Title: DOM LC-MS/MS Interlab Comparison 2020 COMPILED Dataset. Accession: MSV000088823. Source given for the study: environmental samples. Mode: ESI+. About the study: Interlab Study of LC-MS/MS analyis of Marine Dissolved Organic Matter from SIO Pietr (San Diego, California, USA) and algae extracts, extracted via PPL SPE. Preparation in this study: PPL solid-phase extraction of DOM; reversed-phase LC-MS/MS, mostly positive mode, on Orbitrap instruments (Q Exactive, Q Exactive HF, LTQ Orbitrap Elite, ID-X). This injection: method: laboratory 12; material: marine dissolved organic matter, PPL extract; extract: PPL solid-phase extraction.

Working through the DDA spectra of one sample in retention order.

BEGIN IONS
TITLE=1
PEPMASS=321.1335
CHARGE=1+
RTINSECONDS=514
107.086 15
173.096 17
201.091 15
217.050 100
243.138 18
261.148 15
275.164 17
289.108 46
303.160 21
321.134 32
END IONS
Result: C17H21O6+; most likely C17H20O6 as [M+H]+. No structure assigned.
Assigned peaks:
107.086 = C8H11+
173.096 = C12H13O+ (C5H8O5 lost)
201.091 = C13H13O2+ (C4H8O4 lost)
217.050 = C12H9O4+ (C5H12O2 lost)
243.138 = C16H19O2+ (CH2O4 lost)
289.108 = C16H17O5+ (CH4O lost)
321.134 = precursor

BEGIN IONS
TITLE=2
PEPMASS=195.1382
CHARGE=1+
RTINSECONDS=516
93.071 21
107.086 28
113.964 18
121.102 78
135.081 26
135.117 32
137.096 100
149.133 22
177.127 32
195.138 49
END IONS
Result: Ion formula C12H19O2+; adduct and structure open.
Assigned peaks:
93.071 = C7H9+ (C5H10O2 lost)
107.086 = C8H11+ (C4H8O2 lost)
135.081 = C9H11O+ (C3H8O lost)
135.117 = C10H15+ (C2H4O2 lost)
137.096 = C9H13O+ (C3H6O lost)
149.133 = C11H17+ (CH2O2 lost)
177.127 = C12H17O+ (H2O lost)
195.138 = precursor

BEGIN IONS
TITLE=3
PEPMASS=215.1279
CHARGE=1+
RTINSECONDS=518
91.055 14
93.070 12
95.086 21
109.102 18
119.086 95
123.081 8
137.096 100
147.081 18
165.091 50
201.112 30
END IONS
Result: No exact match. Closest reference: 10-Methoxy-10-oxodecanoic acid, COC(=O)CCCCCCCCC(=O)O ([M+H]+ 217.1434), shifted by -2.0157 (-H2). 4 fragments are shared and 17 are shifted. Formula C11H18O4, [M+H]+. The formula is firmer than the structure.
Assigned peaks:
91.055 = C7H7+ (C4H12O4 lost)
93.070 = C7H9+ (C4H10O4 lost)
95.086 = C7H11+ (C4H8O4 lost)
109.102 = C8H13+ (C3H6O4 lost)
119.086 = C9H11+ (C2H8O4 lost)
137.096 = C9H13O+ (C2H6O3 lost)
147.081 = C10H11O+ (CH8O3 lost)
165.091 = C10H13O2+ (CH6O2 lost)
201.112 = C10H17O4+ (CH2 lost)

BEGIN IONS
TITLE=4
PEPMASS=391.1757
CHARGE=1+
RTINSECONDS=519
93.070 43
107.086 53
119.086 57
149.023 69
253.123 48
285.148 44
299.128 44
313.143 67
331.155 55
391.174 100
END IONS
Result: C21H27O7+; most likely C21H26O7 as [M+H]+. No structure assigned.
Assigned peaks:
93.070 = C7H9+
107.086 = C8H11+
119.086 = C9H11+
149.023 = C8H5O3+
253.123 = C17H17O2+ (C4H10O5 lost)
285.148 = C18H21O3+ (C3H6O4 lost)
299.128 = C18H19O4+ (C3H8O3 lost)
313.143 = C19H21O4+ (C2H6O3 lost)
331.155 = C19H23O5+ (C2H4O2 lost)
391.174 = precursor
Possible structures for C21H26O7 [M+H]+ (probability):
C=C1CC23CC1(O)CCC2C12CCCC(C(=O)OC)(C(=O)O1)C2C3C(=O)OC, p=5%
Salvinorin B, COC(=O)C1CC(O)C(=O)C2C1(C)CCC1C(=O)OC(c3ccoc3)CC12C, p=5%
C=C1CC23CC1(O)CCC2C12C=COC(O1)C(C)(C(=O)OC)C2C3C(=O)OC, p=4%
other, p=86%

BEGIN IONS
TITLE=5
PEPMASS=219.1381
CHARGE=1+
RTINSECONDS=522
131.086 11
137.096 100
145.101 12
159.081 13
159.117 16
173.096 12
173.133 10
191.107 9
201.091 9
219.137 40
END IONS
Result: Ion formula C14H19O2+; adduct and structure open.
Assigned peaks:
131.086 = C10H11+ (C4H8O2 lost)
137.096 = C9H13O+ (C5H6O lost)
145.101 = C11H13+ (C3H6O2 lost)
159.081 = C11H11O+ (C3H8O lost)
159.117 = C12H15+ (C2H4O2 lost)
173.096 = C12H13O+ (C2H6O lost)
173.133 = C13H17+ (CH2O2 lost)
191.107 = C12H15O2+ (C2H4 lost)
219.137 = precursor

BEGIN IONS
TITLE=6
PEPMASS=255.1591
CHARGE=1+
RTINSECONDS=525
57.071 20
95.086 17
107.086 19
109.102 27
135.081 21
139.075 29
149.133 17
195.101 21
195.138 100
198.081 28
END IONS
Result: C14H23O4+; most likely C14H22O4 as [M+H]+. No structure assigned.
Assigned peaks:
57.071 = C4H9+ (C10H14O4 lost)
95.086 = C7H11+ (C7H12O4 lost)
107.086 = C8H11+ (C6H12O4 lost)
109.102 = C8H13+ (C6H10O4 lost)
135.081 = C9H11O+ (C5H12O3 lost)
139.075 = C8H11O2+ (C6H12O2 lost)
149.133 = C11H17+ (C3H6O4 lost)
195.101 = C11H15O3+ (C3H8O lost)
195.138 = C12H19O2+ (C2H4O2 lost)

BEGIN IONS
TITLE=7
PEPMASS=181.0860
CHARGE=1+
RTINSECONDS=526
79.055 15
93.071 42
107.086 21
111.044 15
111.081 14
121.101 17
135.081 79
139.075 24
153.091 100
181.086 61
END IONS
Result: Ion formula C10H13O3+; adduct and structure open.
Assigned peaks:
79.055 = C6H7+ (C4H6O3 lost)
93.071 = C7H9+ (C3H4O3 lost)
107.086 = C8H11+ (C2H2O3 lost)
111.044 = C6H7O2+ (C4H6O lost)
111.081 = C7H11O+ (C3H2O2 lost)
135.081 = C9H11O+ (CH2O2 lost)
139.075 = C8H11O2+ (C2H2O lost)
153.091 = C9H13O2+ (CO lost)
181.086 = precursor

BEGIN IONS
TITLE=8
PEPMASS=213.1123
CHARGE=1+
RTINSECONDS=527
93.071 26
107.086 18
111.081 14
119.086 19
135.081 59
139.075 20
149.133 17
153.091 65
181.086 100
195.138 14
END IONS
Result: Ion formula C11H17O4+; adduct and structure open.
Assigned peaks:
93.071 = C7H9+ (C4H8O4 lost)
107.086 = C8H11+ (C3H6O4 lost)
111.081 = C7H11O+ (C4H6O3 lost)
119.086 = C9H11+ (C2H6O4 lost)
135.081 = C9H11O+ (C2H6O3 lost)
139.075 = C8H11O2+ (C3H6O2 lost)
153.091 = C9H13O2+ (C2H4O2 lost)
181.086 = C10H13O3+ (CH4O lost)

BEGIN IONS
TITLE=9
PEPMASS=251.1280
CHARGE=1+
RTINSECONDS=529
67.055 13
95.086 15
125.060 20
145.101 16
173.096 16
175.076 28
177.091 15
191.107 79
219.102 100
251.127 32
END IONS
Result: Ion formula C14H19O4+; adduct and structure open.
Assigned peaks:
67.055 = C5H7+ (C9H12O4 lost)
95.086 = C7H11+ (C7H8O4 lost)
125.060 = C7H9O2+ (C7H10O2 lost)
145.101 = C11H13+ (C3H6O4 lost)
173.096 = C12H13O+ (C2H6O3 lost)
175.076 = C11H11O2+ (C3H8O2 lost)
177.091 = C11H13O2+ (C3H6O2 lost)
191.107 = C12H15O2+ (C2H4O2 lost)
219.102 = C13H15O3+ (CH4O lost)
251.127 = precursor

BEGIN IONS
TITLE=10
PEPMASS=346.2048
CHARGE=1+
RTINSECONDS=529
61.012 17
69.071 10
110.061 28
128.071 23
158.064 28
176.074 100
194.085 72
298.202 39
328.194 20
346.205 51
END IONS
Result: Best ion formula, uncertain: C17H32NO4S+.
Assigned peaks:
61.012 = C2H5S+
69.071 = C5H9+
110.061 = C6H8NO+
128.071 = C6H10NO2+
158.064 = C7H12NOS+ (C10H20O3 lost)
176.074 = C7H14NO2S+ (C10H18O2 lost)
194.085 = C7H16NO3S+ (C10H16O lost)
298.202 = C16H28NO4+ (CH4S lost)
328.194 = C17H30NO3S+ (H2O lost)
346.205 = precursor

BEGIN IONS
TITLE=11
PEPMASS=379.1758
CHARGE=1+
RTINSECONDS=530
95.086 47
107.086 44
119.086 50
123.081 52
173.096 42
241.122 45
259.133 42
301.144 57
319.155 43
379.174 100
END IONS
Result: C20H27O7+; most likely C20H26O7 as [M+H]+. No structure assigned.
Assigned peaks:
95.086 = C7H11+
107.086 = C8H11+
119.086 = C9H11+
173.096 = C12H13O+
241.122 = C16H17O2+ (C4H10O5 lost)
259.133 = C16H19O3+ (C4H8O4 lost)
301.144 = C18H21O4+ (C2H6O3 lost)
319.155 = C18H23O5+ (C2H4O2 lost)
379.174 = precursor

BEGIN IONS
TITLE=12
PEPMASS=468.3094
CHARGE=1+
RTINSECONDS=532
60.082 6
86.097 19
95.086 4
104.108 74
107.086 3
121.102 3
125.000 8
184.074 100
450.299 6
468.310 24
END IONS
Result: Level 3: LPC 14:0 | C22H46NO7P | [M+H]+. Branching and the place of the chain on the backbone are not determined.
Assigned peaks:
60.082 = C3H10N+
86.097 = C5H12N+
104.108 = C5H14NO+
125.000 = C2H6O4P+
184.074 = C5H15NO4P+
450.299 = C22H45NO6P+ (H2O lost)
468.310 = precursor

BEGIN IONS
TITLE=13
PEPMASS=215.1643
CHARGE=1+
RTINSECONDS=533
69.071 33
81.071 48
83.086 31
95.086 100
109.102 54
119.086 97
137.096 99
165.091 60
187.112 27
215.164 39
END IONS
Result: C12H23O3+; most likely C12H22O3 as [M+H]+. No structure assigned.
Assigned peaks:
69.071 = C5H9+ (C7H14O3 lost)
81.071 = C6H9+ (C6H14O3 lost)
83.086 = C6H11+ (C6H12O3 lost)
95.086 = C7H11+ (C5H12O3 lost)
109.102 = C8H13+ (C4H10O3 lost)
119.086 = C9H11+ (C3H12O3 lost)
137.096 = C9H13O+ (C3H10O2 lost)
215.164 = precursor

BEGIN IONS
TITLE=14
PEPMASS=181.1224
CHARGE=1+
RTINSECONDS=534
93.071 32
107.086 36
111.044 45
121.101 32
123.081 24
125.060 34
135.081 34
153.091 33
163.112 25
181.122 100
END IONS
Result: C11H17O2+; most likely C11H16O2 as [M+H]+. No structure assigned.
Assigned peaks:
93.071 = C7H9+ (C4H8O2 lost)
107.086 = C8H11+ (C3H6O2 lost)
111.044 = C6H7O2+ (C5H10 lost)
125.060 = C7H9O2+ (C4H8 lost)
135.081 = C9H11O+ (C2H6O lost)
153.091 = C9H13O2+ (C2H4 lost)
163.112 = C11H15O+ (H2O lost)
181.122 = precursor

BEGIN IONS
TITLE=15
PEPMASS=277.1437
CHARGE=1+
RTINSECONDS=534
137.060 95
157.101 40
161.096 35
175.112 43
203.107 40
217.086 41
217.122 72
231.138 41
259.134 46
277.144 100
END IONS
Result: Ion formula C16H21O4+; adduct and structure open.
Assigned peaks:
137.060 = C8H9O2+ (C8H12O2 lost)
157.101 = C12H13+ (C4H8O4 lost)
161.096 = C11H13O+ (C5H8O3 lost)
175.112 = C12H15O+ (C4H6O3 lost)
203.107 = C13H15O2+ (C3H6O2 lost)
217.086 = C13H13O3+ (C3H8O lost)
217.122 = C14H17O2+ (C2H4O2 lost)
231.138 = C15H19O2+ (CH2O2 lost)
259.134 = C16H19O3+ (H2O lost)
277.144 = precursor

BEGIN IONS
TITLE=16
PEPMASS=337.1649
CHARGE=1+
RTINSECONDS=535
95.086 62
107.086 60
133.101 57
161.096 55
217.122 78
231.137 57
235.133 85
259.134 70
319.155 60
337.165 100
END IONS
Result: Ion formula C18H25O6+; adduct and structure open.
Assigned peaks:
95.086 = C7H11+
107.086 = C8H11+
161.096 = C11H13O+ (C7H12O5 lost)
217.122 = C14H17O2+ (C4H8O4 lost)
235.133 = C14H19O3+ (C4H6O3 lost)
259.134 = C16H19O3+ (C2H6O3 lost)
319.155 = C18H23O5+ (H2O lost)
337.165 = precursor

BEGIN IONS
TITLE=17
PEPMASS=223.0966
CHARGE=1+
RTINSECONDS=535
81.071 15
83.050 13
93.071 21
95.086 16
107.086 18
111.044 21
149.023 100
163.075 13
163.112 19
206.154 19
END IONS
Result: C12H15O4+; most likely C12H14O4 as [M+H]+. No structure assigned.
Assigned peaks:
81.071 = C6H9+ (C6H6O4 lost)
83.050 = C5H7O+ (C7H8O3 lost)
93.071 = C7H9+ (C5H6O4 lost)
95.086 = C7H11+ (C5H4O4 lost)
107.086 = C8H11+ (C4H4O4 lost)
111.044 = C6H7O2+ (C6H8O2 lost)
149.023 = C8H5O3+ (C4H10O lost)
163.075 = C10H11O2+ (C2H4O2 lost)
Possible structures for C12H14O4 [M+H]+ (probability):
Monobutyl phthalate, CCCCOC(=O)c1ccccc1C(=O)O, p=16%
Diethyl phthalate, CCOC(=O)c1ccccc1C(=O)OCC, p=3%
other, p=81%

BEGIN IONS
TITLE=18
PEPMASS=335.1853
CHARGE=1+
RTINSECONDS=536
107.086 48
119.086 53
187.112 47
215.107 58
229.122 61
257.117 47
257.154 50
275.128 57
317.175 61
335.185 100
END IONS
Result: Ion formula C19H27O5+; adduct and structure open.
Assigned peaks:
107.086 = C8H11+
119.086 = C9H11+
187.112 = C13H15O+ (C6H12O4 lost)
215.107 = C14H15O2+ (C5H12O3 lost)
229.122 = C15H17O2+ (C4H10O3 lost)
257.117 = C16H17O3+ (C3H10O2 lost)
257.154 = C17H21O2+ (C2H6O3 lost)
275.128 = C16H19O4+ (C3H8O lost)
317.175 = C19H25O4+ (H2O lost)
335.185 = precursor

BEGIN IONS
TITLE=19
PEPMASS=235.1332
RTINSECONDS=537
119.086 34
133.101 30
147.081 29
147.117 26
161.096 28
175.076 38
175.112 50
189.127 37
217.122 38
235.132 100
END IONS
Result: Unknown.

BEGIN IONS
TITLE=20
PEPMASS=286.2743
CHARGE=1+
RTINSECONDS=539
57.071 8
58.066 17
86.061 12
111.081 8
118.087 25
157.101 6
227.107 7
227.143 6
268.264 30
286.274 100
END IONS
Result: Ion formula C17H36NO2+; adduct and structure open.
Assigned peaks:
57.071 = C4H9+
58.066 = C3H8N+
86.061 = C4H8NO+
111.081 = C7H11O+ (C10H25NO lost)
118.087 = C5H12NO2+ (C12H24 lost)
268.264 = C17H34NO+ (H2O lost)
286.274 = precursor

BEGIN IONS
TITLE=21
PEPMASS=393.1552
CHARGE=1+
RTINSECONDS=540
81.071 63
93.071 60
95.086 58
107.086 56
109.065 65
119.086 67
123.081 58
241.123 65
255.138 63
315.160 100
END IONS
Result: Ion formula C20H25O8+; adduct and structure open.
Assigned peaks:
81.071 = C6H9+
93.071 = C7H9+
95.086 = C7H11+
107.086 = C8H11+
109.065 = C7H9O+
119.086 = C9H11+
241.123 = C16H17O2+ (C4H8O6 lost)
255.138 = C17H19O2+ (C3H6O6 lost)
315.160 = C19H23O4+ (CH2O4 lost)

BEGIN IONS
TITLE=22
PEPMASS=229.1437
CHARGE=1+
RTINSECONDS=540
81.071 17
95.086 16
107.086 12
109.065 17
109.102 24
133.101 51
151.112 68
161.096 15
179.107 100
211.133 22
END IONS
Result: C12H21O4+; most likely C12H20O4 as [M+H]+. No structure assigned.
Assigned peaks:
81.071 = C6H9+ (C6H12O4 lost)
95.086 = C7H11+ (C5H10O4 lost)
107.086 = C8H11+ (C4H10O4 lost)
109.065 = C7H9O+ (C5H12O3 lost)
109.102 = C8H13+ (C4H8O4 lost)
151.112 = C10H15O+ (C2H6O3 lost)
161.096 = C11H13O+ (CH8O3 lost)
179.107 = C11H15O2+ (CH6O2 lost)
211.133 = C12H19O3+ (H2O lost)

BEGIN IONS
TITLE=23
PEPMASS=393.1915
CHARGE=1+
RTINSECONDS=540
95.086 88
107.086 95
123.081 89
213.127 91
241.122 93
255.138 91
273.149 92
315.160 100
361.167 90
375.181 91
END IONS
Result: Ion formula C21H29O7+; adduct and structure open.
Assigned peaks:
95.086 = C7H11+
107.086 = C8H11+
213.127 = C15H17O+ (C6H12O6 lost)
241.122 = C16H17O2+ (C5H12O5 lost)
255.138 = C17H19O2+ (C4H10O5 lost)
273.149 = C17H21O3+ (C4H8O4 lost)
315.160 = C19H23O4+ (C2H6O3 lost)
361.167 = C20H25O6+ (CH4O lost)
375.181 = C21H27O6+ (H2O lost)

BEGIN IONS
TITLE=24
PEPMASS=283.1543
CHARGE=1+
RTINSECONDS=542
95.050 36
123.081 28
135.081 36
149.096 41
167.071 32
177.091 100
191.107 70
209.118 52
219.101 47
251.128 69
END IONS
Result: C15H23O5+; most likely C15H22O5 as [M+H]+. No structure assigned.
Assigned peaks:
95.050 = C6H7O+ (C9H16O4 lost)
135.081 = C9H11O+ (C6H12O4 lost)
149.096 = C10H13O+ (C5H10O4 lost)
167.071 = C9H11O3+ (C6H12O2 lost)
177.091 = C11H13O2+ (C4H10O3 lost)
191.107 = C12H15O2+ (C3H8O3 lost)
209.118 = C12H17O3+ (C3H6O2 lost)
219.101 = C13H15O3+ (C2H8O2 lost)
251.128 = C14H19O4+ (CH4O lost)

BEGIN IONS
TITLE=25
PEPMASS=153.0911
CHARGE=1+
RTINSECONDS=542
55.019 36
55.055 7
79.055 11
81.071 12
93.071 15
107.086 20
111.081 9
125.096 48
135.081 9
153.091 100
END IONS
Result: Ion formula C9H13O2+; adduct and structure open.
Assigned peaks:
55.019 = C3H3O+ (C6H10O lost)
55.055 = C4H7+ (C5H6O2 lost)
79.055 = C6H7+ (C3H6O2 lost)
81.071 = C6H9+ (C3H4O2 lost)
93.071 = C7H9+ (C2H4O2 lost)
107.086 = C8H11+ (CH2O2 lost)
111.081 = C7H11O+ (C2H2O lost)
125.096 = C8H13O+ (CO lost)
135.081 = C9H11O+ (H2O lost)
153.091 = precursor

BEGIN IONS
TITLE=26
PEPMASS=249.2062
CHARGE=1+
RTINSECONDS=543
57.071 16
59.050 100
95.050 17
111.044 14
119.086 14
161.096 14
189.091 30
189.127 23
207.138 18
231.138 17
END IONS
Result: C13H29O4+; most likely C13H28O4 as [M+H]+. No structure assigned. Likely class: Organooxygen compounds.
Assigned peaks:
57.071 = C4H9+ (C9H20O4 lost)
59.050 = C3H7O+ (C10H22O3 lost)
95.050 = C6H7O+ (C7H22O3 lost)
119.086 = C9H11+ (C4H18O4 lost)

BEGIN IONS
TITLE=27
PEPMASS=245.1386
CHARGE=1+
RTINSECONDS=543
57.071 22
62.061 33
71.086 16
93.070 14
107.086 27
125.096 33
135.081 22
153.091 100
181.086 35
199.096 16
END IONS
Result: C12H21O5+; most likely C12H20O5 as [M+H]+. No structure assigned.
Assigned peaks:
57.071 = C4H9+ (C8H12O5 lost)
71.086 = C5H11+ (C7H10O5 lost)
93.070 = C7H9+ (C5H12O5 lost)
107.086 = C8H11+ (C4H10O5 lost)
125.096 = C8H13O+ (C4H8O4 lost)
135.081 = C9H11O+ (C3H10O4 lost)
153.091 = C9H13O2+ (C3H8O3 lost)
181.086 = C10H13O3+ (C2H8O2 lost)
199.096 = C10H15O4+ (C2H6O lost)

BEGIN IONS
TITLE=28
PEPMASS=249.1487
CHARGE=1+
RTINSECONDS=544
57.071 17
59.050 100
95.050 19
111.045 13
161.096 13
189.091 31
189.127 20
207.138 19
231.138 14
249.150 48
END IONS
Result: Ion formula C15H21O3+; adduct and structure open.
Assigned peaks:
57.071 = C4H9+ (C11H12O3 lost)
59.050 = C3H7O+ (C12H14O2 lost)
95.050 = C6H7O+ (C9H14O2 lost)
111.045 = C6H7O2+ (C9H14O lost)
161.096 = C11H13O+ (C4H8O2 lost)
189.091 = C12H13O2+ (C3H8O lost)
189.127 = C13H17O+ (C2H4O2 lost)
207.138 = C13H19O2+ (C2H2O lost)
231.138 = C15H19O2+ (H2O lost)
249.150 = precursor

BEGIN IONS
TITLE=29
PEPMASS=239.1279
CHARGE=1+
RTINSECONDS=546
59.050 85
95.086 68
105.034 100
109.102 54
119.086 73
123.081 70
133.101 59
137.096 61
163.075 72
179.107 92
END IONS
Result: C13H19O4+; most likely C13H18O4 as [M+H]+. No structure assigned.
Assigned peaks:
59.050 = C3H7O+ (C10H12O3 lost)
95.086 = C7H11+ (C6H8O4 lost)
105.034 = C7H5O+ (C6H14O3 lost)
109.102 = C8H13+ (C5H6O4 lost)
119.086 = C9H11+ (C4H8O4 lost)
137.096 = C9H13O+ (C4H6O3 lost)
163.075 = C10H11O2+ (C3H8O2 lost)
179.107 = C11H15O2+ (C2H4O2 lost)

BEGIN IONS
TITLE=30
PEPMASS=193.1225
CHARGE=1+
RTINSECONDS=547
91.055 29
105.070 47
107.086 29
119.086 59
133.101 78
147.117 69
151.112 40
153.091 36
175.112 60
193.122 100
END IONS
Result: Ion formula C12H17O2+; adduct and structure open.
Assigned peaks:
91.055 = C7H7+ (C5H10O2 lost)
105.070 = C8H9+ (C4H8O2 lost)
107.086 = C8H11+ (C4H6O2 lost)
119.086 = C9H11+ (C3H6O2 lost)
147.117 = C11H15+ (CH2O2 lost)
151.112 = C10H15O+ (C2H2O lost)
153.091 = C9H13O2+ (C3H4 lost)
175.112 = C12H15O+ (H2O lost)
193.122 = precursor

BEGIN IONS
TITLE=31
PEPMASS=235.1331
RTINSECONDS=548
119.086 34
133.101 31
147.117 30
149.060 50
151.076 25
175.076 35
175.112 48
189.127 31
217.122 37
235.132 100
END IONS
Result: No confident match or formula.

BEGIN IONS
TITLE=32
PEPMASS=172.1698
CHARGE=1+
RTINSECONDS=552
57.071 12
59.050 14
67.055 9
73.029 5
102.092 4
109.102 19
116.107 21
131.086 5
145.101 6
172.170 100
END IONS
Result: C10H22NO+; most likely C10H21NO as [M+H]+. No structure assigned.
Assigned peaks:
57.071 = C4H9+ (C6H13NO lost)
59.050 = C3H7O+ (C7H15N lost)
67.055 = C5H7+ (C5H15NO lost)
102.092 = C5H12NO+ (C5H10 lost)
109.102 = C8H13+ (C2H9NO lost)
116.107 = C6H14NO+ (C4H8 lost)
172.170 = precursor

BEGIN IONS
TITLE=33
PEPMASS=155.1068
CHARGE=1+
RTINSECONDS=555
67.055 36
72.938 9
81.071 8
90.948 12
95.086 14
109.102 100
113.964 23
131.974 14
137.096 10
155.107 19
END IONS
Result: C9H15O2+; most likely C9H14O2 as [M+H]+. No structure assigned.
Assigned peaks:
67.055 = C5H7+ (C4H8O2 lost)
81.071 = C6H9+ (C3H6O2 lost)
95.086 = C7H11+ (C2H4O2 lost)
109.102 = C8H13+ (CH2O2 lost)
137.096 = C9H13O+ (H2O lost)
155.107 = precursor

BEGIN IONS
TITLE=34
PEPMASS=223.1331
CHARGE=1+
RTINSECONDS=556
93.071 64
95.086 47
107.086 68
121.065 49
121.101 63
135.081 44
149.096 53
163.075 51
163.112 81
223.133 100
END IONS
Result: Ion formula C13H19O3+; adduct and structure open.
Assigned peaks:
93.071 = C7H9+ (C6H10O3 lost)
95.086 = C7H11+ (C6H8O3 lost)
107.086 = C8H11+ (C5H8O3 lost)
121.065 = C8H9O+ (C5H10O2 lost)
135.081 = C9H11O+ (C4H8O2 lost)
149.096 = C10H13O+ (C3H6O2 lost)
163.075 = C10H11O2+ (C3H8O lost)
163.112 = C11H15O+ (C2H4O2 lost)
223.133 = precursor

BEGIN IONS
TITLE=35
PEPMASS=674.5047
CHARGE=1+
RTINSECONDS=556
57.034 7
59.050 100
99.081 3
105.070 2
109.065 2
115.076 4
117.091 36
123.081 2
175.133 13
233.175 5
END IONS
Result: PPG (11), CC(O)COC(C)COC(C)COC(C)COC(C)COC(C)COC(C)COC(C)COC(C)COC(C)COC(C)CO; C33H68O12, [M+NH4]+. No standard was run. Likely class: Organooxygen compounds.
Assigned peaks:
57.034 = C3H5O+
59.050 = C3H7O+
117.091 = C6H13O2+
175.133 = C9H19O3+
233.175 = C12H25O4+
Possible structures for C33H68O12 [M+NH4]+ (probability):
PPG (11), CC(O)COC(C)COC(C)COC(C)COC(C)COC(C)COC(C)COC(C)COC(C)COC(C)COC(C)CO, p=93%
other, p=7%

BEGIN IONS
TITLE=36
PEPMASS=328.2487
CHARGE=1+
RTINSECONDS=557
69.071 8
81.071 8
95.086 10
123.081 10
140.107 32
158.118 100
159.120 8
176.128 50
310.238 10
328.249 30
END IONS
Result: [M+H]+ of C18H33NO4; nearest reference CC(C)CC1NC(=O)CCCCCCCC(C)OC(=O)CC1O, or a close isomer.
Assigned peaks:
140.107 = C8H14NO+ (C10H20O3 lost)
158.118 = C8H16NO2+ (C10H18O2 lost)
176.128 = C8H18NO3+ (C10H16O lost)
310.238 = C18H32NO3+ (H2O lost)
328.249 = precursor

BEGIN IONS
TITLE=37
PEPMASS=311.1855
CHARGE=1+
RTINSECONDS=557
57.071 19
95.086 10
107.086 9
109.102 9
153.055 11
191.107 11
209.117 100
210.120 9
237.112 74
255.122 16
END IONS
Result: Ion formula C17H27O5+; adduct and structure open.
Assigned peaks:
57.071 = C4H9+
95.086 = C7H11+
107.086 = C8H11+
109.102 = C8H13+
153.055 = C8H9O3+ (C9H18O2 lost)
191.107 = C12H15O2+ (C5H12O3 lost)
209.117 = C12H17O3+ (C5H10O2 lost)
237.112 = C13H17O4+ (C4H10O lost)
255.122 = C13H19O5+ (C4H8 lost)

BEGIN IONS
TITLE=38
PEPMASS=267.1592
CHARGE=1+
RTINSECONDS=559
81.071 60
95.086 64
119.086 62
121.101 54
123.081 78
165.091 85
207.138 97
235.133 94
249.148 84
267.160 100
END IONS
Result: Ion formula C15H23O4+; adduct and structure open.
Assigned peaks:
81.071 = C6H9+ (C9H14O4 lost)
95.086 = C7H11+ (C8H12O4 lost)
119.086 = C9H11+ (C6H12O4 lost)
165.091 = C10H13O2+ (C5H10O2 lost)
207.138 = C13H19O2+ (C2H4O2 lost)
235.133 = C14H19O3+ (CH4O lost)
267.160 = precursor
